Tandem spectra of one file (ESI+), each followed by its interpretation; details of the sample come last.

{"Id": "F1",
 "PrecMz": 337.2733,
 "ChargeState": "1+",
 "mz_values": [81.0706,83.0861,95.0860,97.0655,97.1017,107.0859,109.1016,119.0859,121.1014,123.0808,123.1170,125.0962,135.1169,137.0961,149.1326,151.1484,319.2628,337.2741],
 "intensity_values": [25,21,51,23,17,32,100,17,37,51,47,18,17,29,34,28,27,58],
 "ann": ["C6H9+","C6H11+","C7H11+","C6H9O+","C7H13+","C8H11+","C8H13+","C9H11+","","","","","","","C11H17+ (C10H20O3 lost)","C11H19+ (C10H18O3 lost)","","precursor"]}
Assignment: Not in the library, but it fragments like FA 20:3 offset by +30.0106 = +CH2O. (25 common, 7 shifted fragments) Formula C21H36O3, [M+H]+. The scaffold is a hypothesis. Elutes at 380 s.

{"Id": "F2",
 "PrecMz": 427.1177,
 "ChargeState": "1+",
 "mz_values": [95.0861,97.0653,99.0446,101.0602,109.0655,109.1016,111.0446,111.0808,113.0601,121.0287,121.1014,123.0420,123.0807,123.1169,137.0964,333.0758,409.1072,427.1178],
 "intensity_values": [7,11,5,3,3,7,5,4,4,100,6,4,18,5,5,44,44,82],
 "ann": ["","C6H9O+","C5H7O2+","","","","C6H7O2+","","C6H9O2+","C7H5O2+","","","","","","C20H13O5+ (C6H6O lost)","C26H17O5+ (H2O lost)","precursor"]}
Assignment: The ion is C26H19O6+. Elutes at 360 s.

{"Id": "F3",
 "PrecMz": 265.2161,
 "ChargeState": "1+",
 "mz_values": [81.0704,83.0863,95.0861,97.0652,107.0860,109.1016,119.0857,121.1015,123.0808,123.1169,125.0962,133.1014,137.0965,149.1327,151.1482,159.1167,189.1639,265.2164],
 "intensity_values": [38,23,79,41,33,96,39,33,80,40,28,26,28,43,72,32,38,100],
 "ann": ["C6H9+ (C11H20O2 lost)","C6H11+ (C11H18O2 lost)","C7H11+ (C10H18O2 lost)","C6H9O+ (C11H20O lost)","C8H11+ (C9H18O2 lost)","C8H13+ (C9H16O2 lost)","C9H11+ (C8H18O2 lost)","","","","","C10H13+ (C7H16O2 lost)","","C11H17+ (C6H12O2 lost)","C11H19+ (C6H10O2 lost)","","C14H21+ (C3H8O2 lost)","precursor"]}
Assignment: The ion is C17H29O2+. Elutes at 350 s.

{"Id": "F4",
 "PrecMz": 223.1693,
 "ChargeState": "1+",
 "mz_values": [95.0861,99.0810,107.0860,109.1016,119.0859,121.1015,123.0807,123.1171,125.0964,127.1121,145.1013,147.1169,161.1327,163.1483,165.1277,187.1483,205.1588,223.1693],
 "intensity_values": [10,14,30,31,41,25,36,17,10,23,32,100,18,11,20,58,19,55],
 "ann": ["C7H11+ (C7H12O2 lost)","C6H11O+ (C8H12O lost)","C8H11+ (C6H12O2 lost)","C8H13+ (C6H10O2 lost)","C9H11+ (C5H12O2 lost)","","","","","C8H15O+ (C6H8O lost)","C11H13+ (C3H10O2 lost)","C11H15+ (C3H8O2 lost)","C12H17+ (C2H6O2 lost)","C12H19+ (C2H4O2 lost)","C11H17O+ (C3H6O lost)","C14H19+ (2 H2O lost)","C14H21O+ (H2O lost)","precursor"]}
Assignment: C14H23O2+; most likely C14H22O2 as [M+H]+. No structure assigned. Elutes at 346 s.

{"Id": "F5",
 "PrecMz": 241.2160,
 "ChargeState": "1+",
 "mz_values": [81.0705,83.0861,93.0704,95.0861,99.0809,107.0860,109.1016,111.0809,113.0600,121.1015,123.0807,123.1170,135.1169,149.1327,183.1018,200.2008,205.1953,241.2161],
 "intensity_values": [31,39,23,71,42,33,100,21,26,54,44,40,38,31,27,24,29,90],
 "ann": ["C6H9+ (C9H20O2 lost)","C6H11+ (C9H18O2 lost)","C7H9+ (C8H20O2 lost)","C7H11+ (C8H18O2 lost)","C6H11O+ (C9H18O lost)","C8H11+ (C7H18O2 lost)","C8H13+ (C7H16O2 lost)","C7H11O+ (C8H18O lost)","C6H9O2+ (C9H20 lost)","","","","","","","","C15H25+ (2 H2O lost)","precursor"]}
Assignment: C15H29O2+; most likely C15H28O2 as [M+H]+. No structure assigned. Elutes at 384 s.

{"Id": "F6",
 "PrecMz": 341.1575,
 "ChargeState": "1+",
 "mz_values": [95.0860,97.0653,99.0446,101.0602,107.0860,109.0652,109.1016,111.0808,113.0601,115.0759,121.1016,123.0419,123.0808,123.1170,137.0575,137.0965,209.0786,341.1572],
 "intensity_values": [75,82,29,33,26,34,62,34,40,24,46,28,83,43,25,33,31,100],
 "ann": ["C7H11+","C6H9O+","C5H7O2+","C5H9O2+","C8H11+","C7H9O+","C8H13+","C7H11O+","C6H9O2+","C6H11O2+","","","","","C6H10NaO2+","","C9H14NaO4+ (C6H12O3 lost)","precursor"]}
Assignment: The ion is C15H26NaO7+. This ion alone may not settle the call. Elutes at 384 s.

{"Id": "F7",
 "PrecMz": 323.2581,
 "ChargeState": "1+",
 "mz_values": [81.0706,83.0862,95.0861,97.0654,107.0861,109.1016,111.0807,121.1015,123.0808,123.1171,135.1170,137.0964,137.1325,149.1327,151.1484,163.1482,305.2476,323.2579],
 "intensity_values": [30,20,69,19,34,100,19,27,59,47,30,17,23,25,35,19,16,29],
 "ann": ["C6H9+","C6H11+","C7H11+","C6H9O+","C8H11+","C8H13+","C7H11O+","","","","","","C10H17+ (C10H18O3 lost)","C11H17+ (C9H18O3 lost)","C11H19+ (C9H16O3 lost)","C12H19+ (C8H16O3 lost)","C20H33O2+ (H2O lost)","precursor"]}
Assignment: The ion is C20H35O3+. Elutes at 372 s.

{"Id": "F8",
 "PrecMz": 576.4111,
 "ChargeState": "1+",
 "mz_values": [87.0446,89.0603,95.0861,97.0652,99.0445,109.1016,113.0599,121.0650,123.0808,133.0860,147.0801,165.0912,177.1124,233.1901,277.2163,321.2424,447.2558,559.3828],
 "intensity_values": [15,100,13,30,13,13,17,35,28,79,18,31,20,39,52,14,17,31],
 "ann": ["C4H7O2+","C4H9O2+","C7H11+","C6H9O+","C5H7O2+","C8H13+","C6H9O2+","C8H9O+","","C6H13O3+","C10H11O+","C10H13O2+","C8H17O4+","C16H25O+","C18H29O2+","","",""]}
Assignment: C30H58NO9+; most likely C30H54O9 as [M+NH4]+. No structure assigned. Elutes at 385 s.
Possible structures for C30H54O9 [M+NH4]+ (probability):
Anapoe-X-114, CC(C)(C)CC(C)(C)c1ccc(OCCOCCOCCOCCOCCOCCOCCOCCO)cc1 (0.53)
CCCCCCCCc1ccc(OCCOCCOCCOCCOCCOCCOCCOCCO)cc1 (0.11)
other (0.36)

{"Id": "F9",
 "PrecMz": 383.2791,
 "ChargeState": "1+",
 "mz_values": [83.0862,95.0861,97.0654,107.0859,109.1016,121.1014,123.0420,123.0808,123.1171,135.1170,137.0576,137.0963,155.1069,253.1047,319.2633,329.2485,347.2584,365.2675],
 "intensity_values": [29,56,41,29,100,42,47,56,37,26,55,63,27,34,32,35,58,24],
 "ann": ["C6H11+","C7H11+","C6H9O+","C8H11+","C8H13+","","","","","","","","C9H15O2+","","C21H35O2+ (CH2O2 + H2O lost)","C22H33O2+ (3 H2O lost)","C22H35O3+ (2 H2O lost)",""]}
Assignment: C22H39O5+; most likely C22H38O5 as [M+H]+. No structure assigned. Elutes at 376 s.

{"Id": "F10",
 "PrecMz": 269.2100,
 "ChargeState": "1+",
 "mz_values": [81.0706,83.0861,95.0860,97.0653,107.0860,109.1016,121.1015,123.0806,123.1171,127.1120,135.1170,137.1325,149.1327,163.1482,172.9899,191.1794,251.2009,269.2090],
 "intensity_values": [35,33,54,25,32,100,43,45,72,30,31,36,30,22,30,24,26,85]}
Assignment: No confident match or formula. Elutes at 379 s.

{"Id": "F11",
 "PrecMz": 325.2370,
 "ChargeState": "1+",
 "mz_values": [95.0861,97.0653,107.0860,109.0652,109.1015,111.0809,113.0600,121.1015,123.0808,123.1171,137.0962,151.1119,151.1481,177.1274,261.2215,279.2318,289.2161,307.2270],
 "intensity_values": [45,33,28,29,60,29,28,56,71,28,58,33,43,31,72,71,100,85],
 "ann": ["C7H11+","C6H9O+","C8H11+","C7H9O+","C8H13+","C7H11O+","C6H9O2+","","","","","C10H15O+ (C9H18O3 lost)","C11H19+ (C8H14O4 lost)","C12H17O+ (C7H16O3 lost)","C18H29O+ (CH2O2 + H2O lost)","C18H31O2+ (CH2O2 lost)","C19H29O2+ (2 H2O lost)","C19H31O3+ (H2O lost)"]}
Assignment: The ion is C19H33O4+. Elutes at 363 s.

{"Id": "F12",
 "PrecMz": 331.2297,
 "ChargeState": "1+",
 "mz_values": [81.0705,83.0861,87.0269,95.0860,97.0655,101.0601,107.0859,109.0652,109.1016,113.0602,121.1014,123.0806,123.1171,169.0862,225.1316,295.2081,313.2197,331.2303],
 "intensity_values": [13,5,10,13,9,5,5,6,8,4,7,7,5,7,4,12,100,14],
 "ann": ["C6H9+","C6H11+","C4H7S+","C7H11+","C6H9O+","C5H9O2+","C8H11+","C7H9O+","C8H13+","C6H9O2+","","","","C9H13O3+ (C9H22S lost)","","","C18H33O2S+ (H2O lost)","precursor"]}
Assignment: Tentative composition C18H35O3S+. Elutes at 352 s.

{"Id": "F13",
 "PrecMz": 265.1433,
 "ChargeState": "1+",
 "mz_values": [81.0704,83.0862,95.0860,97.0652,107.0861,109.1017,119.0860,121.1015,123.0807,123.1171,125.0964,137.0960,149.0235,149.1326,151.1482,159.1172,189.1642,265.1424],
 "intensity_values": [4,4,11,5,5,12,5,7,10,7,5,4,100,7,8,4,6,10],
 "ann": ["","C6H11+ (C9H10O4 lost)","C7H11+ (C8H10O4 lost)","C6H9O+ (C9H12O3 lost)","C8H11+ (C7H10O4 lost)","C8H13+ (C7H8O4 lost)","C9H11+ (C6H10O4 lost)","","","","","","C8H5O3+ (C7H16O lost)","C11H17+ (C4H4O4 lost)","C11H19+ (C4H2O4 lost)","","","precursor"]}
Assignment: C15H21O4+; most likely C15H20O4 as [M+H]+. No structure assigned. Elutes at 356 s.
Possible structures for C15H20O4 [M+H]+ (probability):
2-heptoxycarbonylbenzoic acid, CCCCCCCOC(=O)c1ccccc1C(=O)O (0.19)
mono-2-heptyl phthalate, CCCCCC(C)OC(=O)c1ccccc1C(=O)O (0.09)
other (0.72)

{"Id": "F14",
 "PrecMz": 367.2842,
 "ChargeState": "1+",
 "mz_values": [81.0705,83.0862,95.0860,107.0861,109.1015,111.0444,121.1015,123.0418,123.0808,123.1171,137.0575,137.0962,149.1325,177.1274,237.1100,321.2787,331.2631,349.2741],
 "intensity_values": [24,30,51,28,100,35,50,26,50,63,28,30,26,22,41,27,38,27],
 "ann": ["C6H9+","C6H11+","C7H11+","C8H11+","C8H13+","C6H7O2+","","","","","","","C11H17+","C12H17O+ (C10H22O3 lost)","","C21H37O2+ (CH2O2 lost)","C22H35O2+ (2 H2O lost)","C22H37O3+ (H2O lost)"]}
Assignment: The ion is C22H39O4+. Elutes at 385 s.

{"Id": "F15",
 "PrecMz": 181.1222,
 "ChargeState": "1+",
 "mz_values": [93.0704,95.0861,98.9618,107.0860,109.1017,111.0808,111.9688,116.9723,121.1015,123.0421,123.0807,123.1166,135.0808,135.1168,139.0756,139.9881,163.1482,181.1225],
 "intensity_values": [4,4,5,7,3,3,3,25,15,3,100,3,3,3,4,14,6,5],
 "ann": ["","C7H11+ (C4H6O2 lost)","","C8H11+ (C3H6O2 lost)","","","","","","","","","","","","","","precursor"]}
Assignment: The ion is C11H17O2+. Elutes at 369 s.

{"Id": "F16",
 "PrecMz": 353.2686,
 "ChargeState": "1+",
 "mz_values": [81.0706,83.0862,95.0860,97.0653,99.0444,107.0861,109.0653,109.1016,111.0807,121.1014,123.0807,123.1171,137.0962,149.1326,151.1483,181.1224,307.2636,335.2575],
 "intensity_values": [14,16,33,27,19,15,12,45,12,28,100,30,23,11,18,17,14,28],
 "ann": ["C6H9+","C6H11+","C7H11+","C6H9O+","","C8H11+","","C8H13+","C7H11O+","","","","","C11H17+","C11H19+","C11H17O2+ (C10H20O2 lost)","",""]}
Assignment: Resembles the [M+H-H2O]+ spectrum of FA 18:1;O2 (m/z 297.2424); the precursor differs by +C3H4O. 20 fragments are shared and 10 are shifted. Ion formula C21H37O4+. Treat the relationship as a lead only. Elutes at 369 s.

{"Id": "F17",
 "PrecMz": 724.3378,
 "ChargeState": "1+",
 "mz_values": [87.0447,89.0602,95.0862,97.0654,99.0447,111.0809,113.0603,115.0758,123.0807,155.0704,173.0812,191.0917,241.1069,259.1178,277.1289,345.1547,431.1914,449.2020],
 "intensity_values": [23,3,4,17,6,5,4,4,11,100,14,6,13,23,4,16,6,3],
 "ann": ["C4H7O2+","","C7H11+","C6H9O+","C5H7O2+","C7H11O+","C6H9O2+","","","C8H11O3+","C8H13O4+","C8H15O5+","C12H17O5+","C12H19O6+","","C16H25O8+","C20H31O10+",""]}
Assignment: C32H54NO17+; most likely C32H50O17 as [M+NH4]+. No structure assigned. Elutes at 342 s.
Possible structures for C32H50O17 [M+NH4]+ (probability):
CC(O)CC(=O)OC(C)CC(=O)OC(C)CC(=O)OC(C)CC(=O)OC(C)CC(=O)OC(C)CC(=O)OC(C)CC(=O)OC(C)CC(=O)O (in silico) (0.24)
other (0.76)

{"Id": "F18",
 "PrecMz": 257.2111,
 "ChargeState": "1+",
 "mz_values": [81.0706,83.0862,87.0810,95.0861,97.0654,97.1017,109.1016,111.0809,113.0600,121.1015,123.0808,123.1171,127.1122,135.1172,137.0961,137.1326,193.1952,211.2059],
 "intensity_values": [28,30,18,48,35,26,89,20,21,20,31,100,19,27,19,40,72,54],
 "ann": ["C6H9+ (C9H20O3 lost)","C6H11+ (C9H18O3 lost)","C5H11O+ (C10H18O2 lost)","C7H11+ (C8H18O3 lost)","C6H9O+ (C9H20O2 lost)","C7H13+ (C8H16O3 lost)","C8H13+ (C7H16O3 lost)","C7H11O+ (C8H18O2 lost)","C6H9O2+ (C9H20O lost)","","","","C8H15O+ (C7H14O2 lost)","","","C10H17+ (C5H12O3 lost)","C14H25+ (CH2O2 + H2O lost)","C14H27O+ (CH2O2 lost)"]}
Assignment: The ion is C15H29O3+. Elutes at 353 s.

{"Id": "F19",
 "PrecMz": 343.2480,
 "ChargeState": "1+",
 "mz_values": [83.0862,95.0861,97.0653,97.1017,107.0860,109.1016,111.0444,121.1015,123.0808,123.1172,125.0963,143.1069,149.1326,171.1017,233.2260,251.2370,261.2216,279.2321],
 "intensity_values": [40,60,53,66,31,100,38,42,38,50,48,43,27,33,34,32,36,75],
 "ann": ["C6H11+","C7H11+","C6H9O+","C7H13+","C8H11+","C8H13+","C6H7O2+","","","","","C8H15O2+","C11H17+ (C8H18O5 lost)","C9H15O3+ (C10H20O2 lost)","","C17H31O+ (C2H4O4 lost)","C18H29O+ (CH6O4 lost)","C18H31O2+ (CH2O2 + H2O lost)"]}
Assignment: C19H35O5+; most likely C19H34O5 as [M+H]+. No structure assigned. Elutes at 347 s.
Possible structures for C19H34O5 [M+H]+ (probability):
2,2,14,14-tetramethyl-8-oxopentadecanedioic acid, CC(C)(CCCCCC(=O)CCCCCC(C)(C)C(=O)O)C(=O)O (0.14)
other (0.86)

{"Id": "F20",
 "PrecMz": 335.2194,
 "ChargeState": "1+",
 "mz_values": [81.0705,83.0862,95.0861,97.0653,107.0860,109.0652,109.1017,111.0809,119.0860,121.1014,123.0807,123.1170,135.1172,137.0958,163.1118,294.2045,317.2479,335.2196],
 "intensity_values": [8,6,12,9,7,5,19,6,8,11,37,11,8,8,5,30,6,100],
 "ann": ["C6H9+","C6H11+","C7H11+","C6H9O+","C8H11+","C7H9O+","C8H13+","C7H11O+","C9H11+","","","","","","C11H15O+ (C7H17NaO3 lost)","","","precursor"]}
Assignment: The ion is C18H32NaO4+. This ion alone may not settle the call. Elutes at 365 s.

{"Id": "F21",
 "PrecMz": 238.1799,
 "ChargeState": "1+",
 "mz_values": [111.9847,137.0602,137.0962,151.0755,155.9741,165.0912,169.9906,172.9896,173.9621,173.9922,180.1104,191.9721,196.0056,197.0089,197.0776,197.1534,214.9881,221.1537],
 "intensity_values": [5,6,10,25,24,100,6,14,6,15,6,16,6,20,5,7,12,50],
 "ann": ["","C8H9O2+ (C6H15N lost)","","C9H11O2+ (C5H13N lost)","","C10H13O2+ (C4H11N lost)","","","","","","","","","","C12H21O2+ (C2H3N lost)","","C14H21O2+ (NH3 lost)"]}
Assignment: The ion is C14H24NO2+. Elutes at 376 s.

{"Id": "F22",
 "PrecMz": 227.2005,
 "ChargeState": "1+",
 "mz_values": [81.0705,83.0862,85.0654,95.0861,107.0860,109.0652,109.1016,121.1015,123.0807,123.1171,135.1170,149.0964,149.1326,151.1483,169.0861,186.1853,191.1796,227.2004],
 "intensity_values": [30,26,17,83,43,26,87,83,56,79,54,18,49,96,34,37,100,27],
 "ann": ["C6H9+ (C8H18O2 lost)","C6H11+ (C8H16O2 lost)","C5H9O+ (C9H18O lost)","C7H11+ (C7H16O2 lost)","C8H11+ (C6H16O2 lost)","C7H9O+ (C7H18O lost)","C8H13+ (C6H14O2 lost)","","","","","","C11H17+ (C3H10O2 lost)","C11H19+ (C3H8O2 lost)","","","C14H23+ (2 H2O lost)","precursor"]}
Assignment: The ion is C14H27O2+. Elutes at 352 s.

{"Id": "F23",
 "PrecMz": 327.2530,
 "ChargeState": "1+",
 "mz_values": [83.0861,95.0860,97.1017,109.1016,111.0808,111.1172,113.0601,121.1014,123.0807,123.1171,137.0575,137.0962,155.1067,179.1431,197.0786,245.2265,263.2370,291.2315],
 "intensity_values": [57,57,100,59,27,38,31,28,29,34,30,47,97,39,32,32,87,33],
 "ann": ["C6H11+","C7H11+","C7H13+","C8H13+","C7H11O+","C8H15+","C6H9O2+","","","","","","C9H15O2+ (C10H20O2 lost)","C12H19O+ (C7H16O3 lost)","","C18H29+ (CH6O4 lost)","C18H31O+ (CH2O2 + H2O lost)",""]}
Assignment: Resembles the [M+H]+ spectrum of FA 18:2 (m/z 281.2475); the precursor differs by +CH2O2. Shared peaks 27, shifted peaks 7. Likely C19H34O4, observed as [M+H]+. The link is tentative. Elutes at 376 s.

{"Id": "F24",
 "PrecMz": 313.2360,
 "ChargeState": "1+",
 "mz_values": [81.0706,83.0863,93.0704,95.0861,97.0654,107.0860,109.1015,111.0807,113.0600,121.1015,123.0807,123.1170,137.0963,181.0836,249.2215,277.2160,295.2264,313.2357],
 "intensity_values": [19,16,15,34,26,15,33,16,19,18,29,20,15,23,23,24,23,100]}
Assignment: No annotation. Elutes at 379 s.

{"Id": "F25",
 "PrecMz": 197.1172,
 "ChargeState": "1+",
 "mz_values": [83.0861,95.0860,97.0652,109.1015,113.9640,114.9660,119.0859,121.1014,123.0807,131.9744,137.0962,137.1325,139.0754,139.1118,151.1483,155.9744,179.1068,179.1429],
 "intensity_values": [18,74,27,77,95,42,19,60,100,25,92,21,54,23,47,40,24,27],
 "ann": ["C6H11+ (C5H6O3 lost)","C7H11+ (C4H6O3 lost)","C6H9O+ (C5H8O2 lost)","C8H13+ (C3H4O3 lost)","","","C9H11+ (C2H6O3 lost)","","","","","","C8H11O2+ (C3H6O lost)","C9H15O+ (C2H2O2 lost)","","","C11H15O2+ (H2O lost)",""]}
Assignment: The ion is C11H17O3+. Elutes at 367 s.

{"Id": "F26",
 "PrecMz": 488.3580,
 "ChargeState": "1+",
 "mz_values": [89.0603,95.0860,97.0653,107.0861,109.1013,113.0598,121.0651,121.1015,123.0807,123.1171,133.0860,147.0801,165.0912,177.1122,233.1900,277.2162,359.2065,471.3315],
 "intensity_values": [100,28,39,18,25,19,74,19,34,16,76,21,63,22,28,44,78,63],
 "ann": ["","C7H11+","C6H9O+","C8H11+","C8H13+","C6H9O2+","C8H9O+","","","","","C10H11O+","C10H13O2+","","C16H25O+","","C18H31O7+ (C8H19N lost)","C26H47O7+ (NH3 lost)"]}
Assignment: C26H50NO7+; most likely C26H46O7 as [M+NH4]+. No structure assigned. Elutes at 387 s.
Possible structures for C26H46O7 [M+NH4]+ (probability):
CC(C)(C)CC(C)(C)c1ccc(OCCOCCOCCOCCOCCOCCO)cc1 (0.51)
other (0.49)

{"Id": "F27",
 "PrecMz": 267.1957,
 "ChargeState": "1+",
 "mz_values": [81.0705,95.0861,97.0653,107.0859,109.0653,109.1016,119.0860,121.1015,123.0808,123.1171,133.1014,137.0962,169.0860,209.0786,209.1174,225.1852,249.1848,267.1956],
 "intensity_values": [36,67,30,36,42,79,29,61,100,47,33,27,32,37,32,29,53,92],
 "ann": ["C6H9+ (C10H18O3 lost)","C7H11+ (C9H16O3 lost)","C6H9O+ (C10H18O2 lost)","C8H11+ (C8H16O3 lost)","C7H9O+ (C9H18O2 lost)","C8H13+ (C8H14O3 lost)","C9H11+ (C7H16O3 lost)","","","","C10H13+ (C6H14O3 lost)","","C9H13O3+ (C7H14 lost)","","C12H17O3+ (C4H10 lost)","C14H25O2+ (C2H2O lost)","C16H25O2+ (H2O lost)","precursor"]}
Assignment: The ion is C16H27O3+. Elutes at 361 s.

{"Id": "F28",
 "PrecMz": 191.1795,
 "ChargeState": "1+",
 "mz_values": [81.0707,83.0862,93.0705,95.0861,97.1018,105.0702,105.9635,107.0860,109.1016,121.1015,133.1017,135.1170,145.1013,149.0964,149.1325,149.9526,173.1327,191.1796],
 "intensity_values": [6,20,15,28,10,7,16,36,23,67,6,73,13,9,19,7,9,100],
 "ann": ["C6H9+ (C8H14 lost)","C6H11+ (C8H12 lost)","C7H9+ (C7H14 lost)","C7H11+ (C7H12 lost)","C7H13+ (C7H10 lost)","C8H9+ (C6H14 lost)","","C8H11+ (C6H12 lost)","C8H13+ (C6H10 lost)","","C10H13+ (C4H10 lost)","","","","C11H17+ (C3H6 lost)","","","precursor"]}
Assignment: The ion is C14H23+. Elutes at 349 s.

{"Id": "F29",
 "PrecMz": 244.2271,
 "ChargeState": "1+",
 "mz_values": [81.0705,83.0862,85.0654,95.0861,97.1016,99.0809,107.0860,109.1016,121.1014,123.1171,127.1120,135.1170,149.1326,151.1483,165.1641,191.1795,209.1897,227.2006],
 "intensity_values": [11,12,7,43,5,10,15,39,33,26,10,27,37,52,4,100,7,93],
 "ann": ["C6H9+ (C8H21NO2 lost)","C6H11+ (C8H19NO2 lost)","C5H9O+ (C9H21NO lost)","C7H11+ (C7H19NO2 lost)","C7H13+ (C7H17NO2 lost)","C6H11O+ (C8H19NO lost)","C8H11+ (C6H19NO2 lost)","C8H13+ (C6H17NO2 lost)","","","C8H15O+ (C6H15NO lost)","","C11H17+ (C3H13NO2 lost)","C11H19+ (C3H11NO2 lost)","C12H21+ (C2H9NO2 lost)","C14H23+ (2 H2O + NH3 lost)","","C14H27O2+ (NH3 lost)"]}
Assignment: The ion is C14H30NO2+. Elutes at 348 s.

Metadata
Mass spectrometer: Q Exactive
Sample metadata: run type: blank; method: C18 reverse phase, ESI positive, Q Exactive, microflow
Dataset: 09182020 Mouse diet study microflow
